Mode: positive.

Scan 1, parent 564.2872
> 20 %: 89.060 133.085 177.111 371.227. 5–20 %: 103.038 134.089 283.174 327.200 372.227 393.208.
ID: Ion C22H46NO15+, likely [M+NH4]+ of C22H42O15; structure open. Confidence 0.92. RT = 161 s.
Chance of each structure for C22H42O15 [M+NH4]+: O=C(O)C1OC(OCCOCCOCCOCCOCCOCCOCCOCCO)C(O)C(O)C1O (in silico) (0.15); not listed (0.85)
Assigned peaks: 89.060 C4H9O2+; 103.038 C4H7O3+; 133.085 C6H13O3+; 177.111 C8H17O4+; 283.174 C12H27O7+; 327.200 C14H31O8+; 371.227 C16H35O9+

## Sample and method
Species: Homo sapiens
Acquired on: maXis
Material: plasma
Title: S aureus infection biomarkers
